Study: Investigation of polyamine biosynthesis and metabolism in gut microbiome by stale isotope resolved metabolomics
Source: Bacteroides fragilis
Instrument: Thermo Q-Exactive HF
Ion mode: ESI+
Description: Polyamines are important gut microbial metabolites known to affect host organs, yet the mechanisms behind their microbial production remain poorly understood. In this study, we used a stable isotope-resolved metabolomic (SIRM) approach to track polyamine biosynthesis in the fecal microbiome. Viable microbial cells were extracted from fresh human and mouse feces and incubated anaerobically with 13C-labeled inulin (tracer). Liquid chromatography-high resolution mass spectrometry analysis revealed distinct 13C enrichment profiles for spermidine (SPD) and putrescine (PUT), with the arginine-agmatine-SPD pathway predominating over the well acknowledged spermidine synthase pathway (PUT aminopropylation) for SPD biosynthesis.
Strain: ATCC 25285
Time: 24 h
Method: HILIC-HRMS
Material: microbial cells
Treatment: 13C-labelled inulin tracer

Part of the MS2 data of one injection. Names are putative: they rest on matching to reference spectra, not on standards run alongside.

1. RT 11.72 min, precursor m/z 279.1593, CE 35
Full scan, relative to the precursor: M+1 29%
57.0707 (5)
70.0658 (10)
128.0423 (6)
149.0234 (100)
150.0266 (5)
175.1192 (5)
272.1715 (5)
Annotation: Unassigned.

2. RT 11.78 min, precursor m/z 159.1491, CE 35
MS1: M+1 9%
70.0658 (10)
86.0606 (11) [C4H8NO+ (C4H11N lost)]
86.0970 (100) [C5H12N+ (C3H7NO lost)]
103.1233 (4) [C5H15N2+ (C3H4O lost)]
113.0713 (9)
114.0376 (6)
142.1227 (62) [C8H16NO+ (NH3 lost)]
159.1492 (65) [precursor]
Annotation: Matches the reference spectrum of C3:0 Cadaverine. Formula C8H18N2O, ion [M+H]+, structure CCC(=O)NCCCCCN.

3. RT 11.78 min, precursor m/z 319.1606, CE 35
67.0550 (9) [C5H7+]
70.0658 (48) [C4H8N+]
72.0815 (9) [C4H10N+]
81.0705 (8) [C6H9+]
84.0450 (40) [C4H6NO+]
84.0814 (48) [C5H10N+]
95.0857 (8) [C7H11+]
102.0554 (29) [C4H8NO2+]
105.0703 (34) [C8H9+]
109.1013 (7) [C8H13+]
112.0873 (13) [C5H10N3+]
114.1028 (19) [C5H12N3+]
121.0649 (10) [C8H9O+ (C4H14N4O5 lost)]
129.1023 (43) [C6H13N2O+ (C6H10N2O5 lost)]
130.0499 (100) [C5H8NO3+ (C7H15N3O3 lost)]
130.0864 (22) [C6H12NO2+ (C6H11N3O4 lost)]
145.0608 (6) [C5H9N2O3+ (C7H14N2O3 lost)]
147.1128 (21) [C6H15N2O2+ (C6H8N2O4 lost)]
148.0605 (28) [C5H10NO4+ (C7H13N3O2 lost)]
150.0914 (7) [C9H12NO+ (C3H11N3O5 lost)]
168.0656 (20) [C8H10NO3+ (C4H13N3O3 lost)]
172.0605 (10) [C7H10NO4+ (C5H13N3O2 lost)]
175.1189 (11) [C6H15N4O2+ (C6H8O4 lost)]
186.1236 (9) [C8H16N3O2+ (C4H7NO4 lost)]
196.0615 (7) [C9H10NO4+ (C3H13N3O2 lost)]
198.1126 (15) [C10H16NO3+ (C2H7N3O3 lost)]
199.1076 (8) [C9H15N2O3+ (C3H8N2O3 lost)]
204.1344 (34) [C8H18N3O3+ (C4H5NO3 lost)]
213.0870 (8) [C9H13N2O4+ (C3H10N2O2 lost)]
214.0709 (22) [C9H12NO5+ (C3H11N3O lost)]
216.1230 (7) [C10H18NO4+ (C2H5N3O2 lost)]
229.1336 (14)
257.1606 (17) [C11H21N4O3+ (CH2O3 lost)]
301.1517 (7) [C12H21N4O5+ (H2O lost)]
304.8672 (8)
319.1627 (87) [precursor]
Annotation: Ion C12H23N4O6+, likely [M+H]+ of C12H22N4O6; structure open.
Candidates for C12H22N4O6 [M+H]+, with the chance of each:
24% aspartylglycyllysine, NCCCCC(NC(=O)CNC(=O)C(N)CC(=O)O)C(=O)O
76% other

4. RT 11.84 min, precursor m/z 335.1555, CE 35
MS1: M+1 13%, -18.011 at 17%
60.0564 (19)
67.0549 (4) [C5H7+]
70.0658 (26) [C4H8N+]
72.0814 (4) [C4H10N+]
81.0705 (8) [C6H9+]
84.0448 (5) [C4H6NO+]
84.0813 (9) [C5H10N+]
95.0859 (10) [C7H11+]
100.0760 (5) [C5H10NO+]
102.0552 (3) [C4H8NO2+]
109.1012 (7) [C8H13+]
112.0872 (9) [C5H10N3+]
114.1028 (7) [C5H12N3+]
116.0707 (11) [C5H10NO2+]
123.1169 (6) [C9H15+]
128.0708 (43) [C6H10NO2+]
129.1021 (5) [C6H13N2O+]
130.0863 (7) [C6H12NO2+]
130.0975 (22) [C5H12N3O+]
131.0337 (7) [C5H7O4+]
132.0655 (5) [C5H10NO3+]
145.0968 (4) [C6H13N2O2+ (C6H10N2O5 lost)]
158.0925 (15) [C6H12N3O2+ (C6H11NO5 lost)]
174.0762 (9) [C7H12NO4+ (C5H11N3O3 lost)]
175.1189 (31) [C6H15N4O2+ (C6H8O5 lost)]
198.0869 (3) [C8H12N3O3+ (C4H11NO4 lost)]
212.0912 (5) [C8H12N4O3+•]
216.0980 (8) [C8H14N3O4+ (C4H9NO3 lost)]
230.1023 (22) [C10H16NO5+ (C2H7N3O2 lost)]
233.1247 (5) [C8H17N4O4+ (C4H6O3 lost)]
275.1346 (9)
276.1074 (5)
317.1450 (8)
317.2836 (4)
318.1290 (6)
335.1558 (100) [precursor]
Annotation: Ion C12H23N4O7+, likely [M+H]+ of C12H22N4O7; structure open.

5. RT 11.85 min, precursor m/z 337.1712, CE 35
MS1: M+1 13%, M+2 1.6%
55.0550 (4) [C4H7+]
57.0707 (7) [C4H9+]
60.0564 (10)
69.0705 (12) [C5H9+]
70.0658 (42) [C4H8N+]
71.0862 (5) [C5H11+]
72.0814 (6) [C4H10N+]
81.0705 (9) [C6H9+]
83.0861 (14) [C6H11+]
95.0860 (11) [C7H11+]
97.1016 (12) [C7H13+]
100.0761 (5) [C5H10NO+]
109.1015 (7) [C8H13+]
111.0807 (5) [C7H11O+]
111.1171 (6) [C8H15+]
112.0872 (19) [C5H10N3+]
114.0916 (12) [C6H12NO+]
114.1028 (17) [C5H12N3+]
116.0708 (7) [C5H10NO2+]
121.1014 (6) [C9H13+]
128.0707 (6) [C6H10NO2+]
130.0976 (10) [C5H12N3O+]
135.1168 (8) [C10H15+]
149.1324 (6)
158.0925 (11) [C6H12N3O2+ (C6H13NO5 lost)]
173.1397 (13) [C7H17N4O+ (C5H8O6 lost)]
175.1189 (30) [C6H15N4O2+ (C6H10O5 lost)]
198.1125 (11) [C10H16NO3+ (C2H9N3O4 lost)]
216.1229 (5) [C10H18NO4+ (C2H7N3O3 lost)]
242.1020 (10) [C11H16NO5+ (CH9N3O2 lost)]
257.1606 (21) [C11H21N4O3+ (CH4O4 lost)]
260.1127 (10) [C11H18NO6+ (CH7N3O lost)]
303.3044 (7)
319.1611 (12) [C12H23N4O6+ (H2O lost)]
321.3147 (8)
337.1714 (100) [precursor]
Annotation: Ion C12H25N4O7+, likely [M+H]+ of C12H24N4O7; structure open.
Candidates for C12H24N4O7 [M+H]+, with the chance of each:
22% N2-Fructopyranosylarginine, N=C(N)NCCCC(NCC1(O)OCC(O)C(O)C1O)C(=O)O
9% NC(N)=NCCCC(NCC(=O)C(O)C(O)C(O)CO)C(=O)O
5% NC(N)=NCCCC(NC1C(O)OC(CO)C(O)C1O)C(=O)O
64% other

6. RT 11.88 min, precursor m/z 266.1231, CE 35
62.0340 (6)
62.9605 (6)
68.0494 (8) [C4H6N+ (C6H14O7 lost)]
68.0642 (8)
70.0659 (23) [C4H8N+ (C6H12O7 lost)]
77.0910 (7)
84.0449 (10) [C4H6NO+ (C6H14O6 lost)]
84.0814 (49) [C5H10N+ (C5H10O7 lost)]
98.0604 (14) [C5H8NO+ (C5H12O6 lost)]
100.0218 (6)
104.8784 (7)
116.0709 (31) [C5H10NO2+ (C5H10O5 lost)]
129.1023 (18)
165.8816 (7)
175.1193 (20)
182.0815 (12) [C9H12NO3+ (CH8O4 lost)]
191.1285 (8) [C9H19O4+ (CHNO3 lost)]
199.2423 (7)
205.1275 (13)
221.1641 (8)
230.1023 (24) [C10H16NO5+ (2 H2O lost)]
248.1128 (100) [C10H18NO6+ (H2O lost)]
249.0519 (8)
266.1240 (14) [precursor]
Annotation: Ion C10H20NO7+, likely [M+H]+ of C10H19NO7; structure open.
Candidates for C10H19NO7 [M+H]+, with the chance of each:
14% 1-[(3-carboxypropyl)amino]-1-deoxy-fructofuranose, O=C(O)CCCNCC1(O)OC(CO)C(O)C1O
6% O=CC(NCCCC(=O)O)C(O)C(O)C(O)CO (in silico)
6% O=C(O)CCCNCC(=O)C(O)C(O)C(O)CO
74% other

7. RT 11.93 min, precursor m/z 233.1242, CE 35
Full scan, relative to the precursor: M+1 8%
60.0564 (21)
70.0659 (13) [C4H8N+ (C4H9N3O4 lost)]
84.0814 (8) [C5H10N+ (C3H7N3O4 lost)]
112.0872 (3) [C5H10N3+ (C3H7NO4 lost)]
116.0706 (4) [C5H10NO2+ (C3H7N3O2 lost)]
128.0707 (75) [C6H10NO2+ (C2H7N3O2 lost)]
130.0863 (9) [C6H12NO2+ (C2H5N3O2 lost)]
130.0975 (24) [C5H12N3O+ (C3H5NO3 lost)]
144.9929 (5)
158.0924 (8) [C6H12N3O2+ (C2H5NO2 lost)]
174.0762 (19) [C7H12NO4+ (CH5N3 lost)]
216.0979 (16) [C8H14N3O4+ (NH3 lost)]
233.1243 (100) [precursor]
Annotation: Level 3: related to the [M+H]+ ion of Octopine, CC(NC(CCCN=C(N)N)C(=O)O)C(=O)O, with -CH2 (-14.0157 Da). Formula C8H16N4O4, [M+H]+. Suggests one CH2 fewer (demethylated form or lower homolog). The scaffold is a hypothesis.

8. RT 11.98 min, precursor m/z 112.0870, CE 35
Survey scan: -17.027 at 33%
51.0517 (13)
62.9440 (12)
70.0658 (94) [C4H8N+ (CH2N2 lost)]
83.0609 (15) [C4H7N2+ (CH3N lost)]
87.9712 (12)
95.0608 (100) [C5H7N2+ (NH3 lost)]
96.0815 (16)
112.0872 (46) [precursor]
Annotation: Ion C5H10N3+, likely [M+H]+ of C5H9N3; structure open.
Candidates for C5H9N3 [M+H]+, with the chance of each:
39% Histamine, NCCc1c[nH]cn1
61% other

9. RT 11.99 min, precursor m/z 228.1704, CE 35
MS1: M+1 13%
72.0814 (5) [C4H10N+ (C7H12N2O2 lost)]
84.0813 (10) [C5H10N+ (C6H12N2O2 lost)]
99.0920 (5) [C5H11N2+ (C6H11NO2 lost)]
112.0760 (5) [C6H10NO+ (C5H12N2O lost)]
127.0867 (23) [C6H11N2O+ (C5H11NO lost)]
183.1491 (21) [C10H19N2O+ (CH3NO lost)]
211.1439 (100) [C11H19N2O2+ (NH3 lost)]
212.1472 (6)
228.1705 (52) [precursor]
Annotation: Ion C11H22N3O2+, likely [M+H]+ of C11H21N3O2; structure open.
Candidates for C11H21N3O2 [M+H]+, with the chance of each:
18% 3-(4-aminobutyl)-6-propan-2-ylpiperazine-2,5-dione, CC(C)C1NC(=O)C(CCCCN)NC1=O (in silico)
82% other

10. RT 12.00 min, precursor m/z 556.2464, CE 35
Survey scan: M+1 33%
70.0657 (12) [C4H8N+]
112.0871 (5) [C5H10N3+]
116.0708 (6) [C5H10NO2+]
127.0754 (8) [C7H11O2+]
158.0922 (10) [C6H12N3O2+]
169.0974 (5) [C8H13N2O2+]
175.1188 (25) [C6H15N4O2+]
256.1401 (14) [C10H18N5O3+]
274.1506 (100) [C10H20N5O4+]
340.1613 (5)
358.1718 (14) [C23H21FN3+ (C4H11FN4O4 lost)]
556.2449 (6) [precursor]
Annotation: Level 4: C27H31F2N7O4 | [M+H]+.

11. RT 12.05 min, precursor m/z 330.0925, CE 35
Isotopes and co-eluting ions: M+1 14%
55.9560 (5)
60.0563 (7)
67.0524 (6)
67.9133 (7)
67.9422 (7)
70.0657 (27) [C4H8N+]
84.0448 (11) [C4H6NO+]
84.0812 (21) [C5H10N+]
110.0715 (100) [C5H8N3+]
111.0556 (14) [C5H7N2O+]
111.0751 (6)
112.0871 (11) [C5H10N3+]
116.0708 (10) [C5H10NO2+]
127.0863 (7) [C6H11N2O+]
129.0181 (30) [C5H5O4+]
129.1022 (14) [C6H13N2O+]
130.0859 (6) [C6H12NO2+]
139.0024 (9)
153.0650 (6)
156.0768 (84) [C6H10N3O2+ (C6H6O6 lost)]
157.0130 (11) [C6H5O5+ (C6H11N3O3 lost)]
175.1191 (21)
195.0764 (11) [C9H11N2O3+ (C3H5NO5 lost)]
204.0769 (9) [C10H10N3O2+ (C2H6O6 lost)]
248.0659 (7)
266.0771 (28) [C11H12N3O5+ (CH2O2 + H2O lost)]
270.1074 (6)
284.0877 (27) [C11H14N3O6+ (CH2O2 lost)]
312.0824 (19) [C12H14N3O7+ (H2O lost)]
330.0931 (26) [precursor]
Annotation: Ion C12H16N3O8+, likely [M+H]+ of C12H15N3O8; structure open.
Candidates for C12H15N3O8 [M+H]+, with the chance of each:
13% O=C(O)CC(O)(CC(=O)NC(Cc1cnc[nH]1)C(=O)O)C(=O)O (in silico)
6% O=C(O)CC(O)(CC(=O)O)C(=O)NC(Cc1cnc[nH]1)C(=O)O (in silico)
81% other

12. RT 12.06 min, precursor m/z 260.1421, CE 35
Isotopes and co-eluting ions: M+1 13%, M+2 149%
70.0658 (11) [C4H8N+ (C7H14N2O2S lost)]
81.0340 (10) [C5H5O+ (C6H17N3OS lost)]
84.0449 (40) [C4H6NO+ (C7H16N2OS lost)]
84.0814 (19) [C5H10N+ (C6H12N2O2S lost)]
85.0289 (4) [C4H5O2+ (C7H17N3S lost)]
85.0483 (9)
98.9846 (23)
102.0551 (4) [C4H8NO2+ (C7H14N2S lost)]
109.0287 (16) [C6H5O2+ (C5H17N3S lost)]
127.0390 (6)
128.0706 (5) [C6H10NO2+ (C5H12N2S lost)]
129.0182 (7)
129.1021 (13) [C6H13N2O+ (C5H9NOS lost)]
130.0500 (15)
139.0865 (12) [C7H11N2O+ (C4H11NOS lost)]
148.0604 (6)
167.1176 (10) [C9H15N2O+ (C2H7NOS lost)]
175.1187 (7)
177.1022 (10) [C10H13N2O+ (CH9NOS lost)]
195.1128 (100) [C10H15N2O2+ (CH7NS lost)]
196.1163 (4)
242.0844 (4)
243.1161 (77) [C11H19N2O2S+ (NH3 lost)]
260.1428 (47) [precursor]
Annotation: Ion formula probably C11H22N3O2S+.
